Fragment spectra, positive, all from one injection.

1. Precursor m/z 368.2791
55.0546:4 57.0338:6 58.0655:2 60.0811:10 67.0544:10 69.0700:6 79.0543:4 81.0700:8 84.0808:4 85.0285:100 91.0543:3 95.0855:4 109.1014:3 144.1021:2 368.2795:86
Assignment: [M+H]+ of CAR 14:2, C21H37NO4 (rule-based lipid annotation). tR 5.3 min. CE 53.
Assigned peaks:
368.2795 C21H38NO4+ (precursor)
95.0855 C7H11+
85.0285 C4H5O2+
84.0808 C5H10N+
81.0700 C6H9+
69.0700 C5H9+
67.0544 C5H7+
60.0811 C3H10N+
57.0338 C3H5O+

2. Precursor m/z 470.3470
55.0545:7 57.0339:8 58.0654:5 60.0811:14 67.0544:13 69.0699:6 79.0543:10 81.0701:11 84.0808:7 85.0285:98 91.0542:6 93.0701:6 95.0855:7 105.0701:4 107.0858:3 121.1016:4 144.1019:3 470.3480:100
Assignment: Lipid: CAR 19:2;O2 (C26H47NO6, [M+H]+). tR 5.4 min. CE 53.
Assigned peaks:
470.3480 C26H48NO6+ (precursor)
121.1016 C9H13+
105.0701 C8H9+
95.0855 C7H11+
93.0701 C7H9+
91.0542 C7H7+
85.0285 C4H5O2+
84.0808 C5H10N+
81.0701 C6H9+
79.0543 C6H7+
69.0699 C5H9+
67.0544 C5H7+
60.0811 C3H10N+
58.0654 C3H8N+
57.0339 C3H5O+
55.0545 C4H7+

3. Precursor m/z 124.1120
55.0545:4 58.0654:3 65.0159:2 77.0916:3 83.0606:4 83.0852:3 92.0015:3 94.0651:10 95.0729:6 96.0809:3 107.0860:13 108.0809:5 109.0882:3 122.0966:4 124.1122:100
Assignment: Ion C8H14N+, likely [M+H]+ of C8H13N; structure open. tR 5.4 min. CE 53.
Ranked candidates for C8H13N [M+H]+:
2,4,6-trimethyl-1,4-dihydropyridine, CC1=CC(C)C=C(C)N1: 0.07
3-ethyl-2,4-dimethyl-1H-pyrrole, CCc1c(C)c[nH]c1C: 0.04
something else: 0.89
Assigned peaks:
124.1122 C8H14N+ (precursor)
108.0809 C7H10N+ (CH4 lost)
107.0860 C8H11+ (NH3 lost)
96.0809 C6H10N+ (C2H4 lost)
94.0651 C6H8N+ (C2H6 lost)
83.0852 C6H11+ (C2H3N lost)
58.0654 C3H8N+ (C5H6 lost)
55.0545 C4H7+ (C4H7N lost)

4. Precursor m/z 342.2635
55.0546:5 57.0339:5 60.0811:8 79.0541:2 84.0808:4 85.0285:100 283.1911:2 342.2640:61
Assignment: Level 3: CAR 12:1 | C19H35NO4 | [M+H]+. tR 5.4 min. CE 53.
Assigned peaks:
342.2640 C19H36NO4+ (precursor)
85.0285 C4H5O2+
60.0811 C3H10N+
57.0339 C3H5O+
55.0546 C4H7+

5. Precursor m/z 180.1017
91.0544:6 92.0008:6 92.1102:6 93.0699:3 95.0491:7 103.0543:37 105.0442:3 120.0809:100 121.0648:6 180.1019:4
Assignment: Ion C10H14NO2+, likely [M+H]+ of C10H13NO2; structure open. tR 5.5 min. CE 53.
Ranked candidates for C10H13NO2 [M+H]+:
Methyl l-phenylalaninate, COC(=O)C(N)Cc1ccccc1: 0.38
something else: 0.62
Assigned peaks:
180.1019 C10H14NO2+ (precursor)
121.0648 C8H9O+ (C2H5NO lost)
120.0809 C8H10N+ (C2H4O2 lost)
103.0543 C8H7+ (C2H7NO2 lost)
95.0491 C6H7O+ (C4H7NO lost)
91.0544 C7H7+ (C3H7NO2 lost)

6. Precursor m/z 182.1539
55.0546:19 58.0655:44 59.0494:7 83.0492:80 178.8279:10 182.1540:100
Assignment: Composition C11H20NO+; not identified further. tR 5.5 min. CE 53.
Assigned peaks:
182.1540 C11H20NO+ (precursor)
83.0492 C5H7O+ (C6H13N lost)
59.0494 C3H7O+ (C8H13N lost)
58.0655 C3H8N+ (C8H12O lost)
55.0546 C4H7+ (C7H13NO lost)

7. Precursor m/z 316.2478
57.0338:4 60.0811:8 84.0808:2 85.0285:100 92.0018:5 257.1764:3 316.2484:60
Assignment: Fragments are those of a acylcarnitine. Mass fits CAR 10:0, C17H33NO4, as [M+H]+. The spectrum gives chain length, not branching or attachment site. tR 5.5 min. CE 53.
Assigned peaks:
316.2484 C17H34NO4+ (precursor)
85.0285 C4H5O2+
60.0811 C3H10N+
57.0338 C3H5O+

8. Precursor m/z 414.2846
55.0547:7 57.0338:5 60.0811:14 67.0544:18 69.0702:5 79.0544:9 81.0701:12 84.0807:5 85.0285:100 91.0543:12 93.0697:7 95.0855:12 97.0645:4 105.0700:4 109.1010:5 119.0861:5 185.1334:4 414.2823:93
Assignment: acylcarnitine; CAR 15:2;O2; C22H39NO6; [M+H]+. Only the carbons, unsaturation and extra oxygens of the chain are known. tR 5.5 min. CE 53.
Assigned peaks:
414.2823 C22H40NO6+ (precursor)
185.1334 C14H17+
119.0861 C9H11+
109.1010 C8H13+
105.0700 C8H9+
97.0645 C6H9O+
95.0855 C7H11+
93.0697 C7H9+
91.0543 C7H7+
85.0285 C4H5O2+
84.0807 C5H10N+
81.0701 C6H9+
79.0544 C6H7+
69.0702 C5H9+
67.0544 C5H7+
60.0811 C3H10N+
57.0338 C3H5O+
55.0547 C4H7+

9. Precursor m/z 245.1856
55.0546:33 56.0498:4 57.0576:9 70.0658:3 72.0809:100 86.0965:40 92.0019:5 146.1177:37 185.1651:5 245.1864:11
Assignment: Ion C12H25N2O3+, likely [M+H]+ of C12H24N2O3; structure open. tR 5.6 min. CE 53.
Assigned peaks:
245.1864 C12H25N2O3+ (precursor)
185.1651 C10H21N2O+ (C2H4O2 lost)
146.1177 C7H16NO2+ (C5H9NO lost)
86.0965 C5H12N+ (C7H13NO3 lost)
72.0809 C4H10N+ (C8H15NO3 lost)
56.0498 C3H6N+ (C9H19NO3 lost)
55.0546 C4H7+ (C8H18N2O3 lost)

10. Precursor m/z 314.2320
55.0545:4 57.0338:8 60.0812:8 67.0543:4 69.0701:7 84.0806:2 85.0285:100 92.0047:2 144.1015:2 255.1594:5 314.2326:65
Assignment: Level 3: CAR 10:1 | C17H31NO4 | [M+H]+. Double-bond position and branching are not determined. tR 5.6 min. CE 53.
Assigned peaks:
314.2326 C17H32NO4+ (precursor)
255.1594 C14H23O4+ (C3H9N lost)
85.0285 C4H5O2+
69.0701 C5H9+
67.0543 C5H7+
60.0812 C3H10N+
57.0338 C3H5O+

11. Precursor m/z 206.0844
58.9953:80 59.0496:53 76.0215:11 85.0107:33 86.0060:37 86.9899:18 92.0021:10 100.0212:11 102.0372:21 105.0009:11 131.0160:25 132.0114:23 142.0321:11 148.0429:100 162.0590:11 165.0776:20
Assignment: Ion C8H16NO3S+, likely [M+H]+ of C8H15NO3S; structure open. tR 5.6 min. CE 53.
Ranked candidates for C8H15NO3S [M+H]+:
CC(=O)CC(C)NC(CS)C(=O)O: 0.22
CC(O)C(C)C1NC(C(=O)O)CS1 (in silico): 0.06
something else: 0.72
Assigned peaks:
162.0590 C6H12NO2S+ (C2H4O lost)
148.0429 C5H10NO2S+ (C3H6O lost)
142.0321 C6H8NOS+ (C2H8O2 lost)
132.0114 C4H6NO2S+ (C4H10O lost)
131.0160 C5H7O2S+ (C3H9NO lost)
105.0009 C3H5O2S+ (C5H11NO lost)
102.0372 C4H8NS+ (C4H8O3 lost)
100.0212 C4H6NS+ (C4H10O3 lost)
86.9899 C3H3OS+ (C5H13NO2 lost)
86.0060 C3H4NS+ (C5H12O3 lost)
85.0107 C4H5S+ (C4H11NO3 lost)
76.0215 C2H6NS+ (C6H10O3 lost)
59.0496 C3H7O+ (C5H9NO2S lost)
58.9953 C2H3S+ (C6H13NO3 lost)

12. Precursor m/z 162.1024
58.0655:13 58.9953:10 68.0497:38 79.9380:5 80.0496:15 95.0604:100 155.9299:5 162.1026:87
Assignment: Ion C9H12N3+, likely [M+H]+ of C9H11N3; structure open. tR 5.6 min. CE 53.
Ranked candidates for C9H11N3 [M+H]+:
5-(2-pyrrol-1-ylethyl)-1H-imidazole, c1ccn(CCc2cnc[nH]2)c1: 0.45
something else: 0.55
Assigned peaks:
162.1026 C9H12N3+ (precursor)
95.0604 C5H7N2+ (C4H5N lost)
80.0496 C5H6N+ (C4H6N2 lost)
68.0497 C4H6N+ (C5H6N2 lost)
58.0655 C3H8N+ (C6H4N2 lost)

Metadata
Mass spectrometer: Thermo Q Exactive Orbitrap
Run type: pooled QC
Run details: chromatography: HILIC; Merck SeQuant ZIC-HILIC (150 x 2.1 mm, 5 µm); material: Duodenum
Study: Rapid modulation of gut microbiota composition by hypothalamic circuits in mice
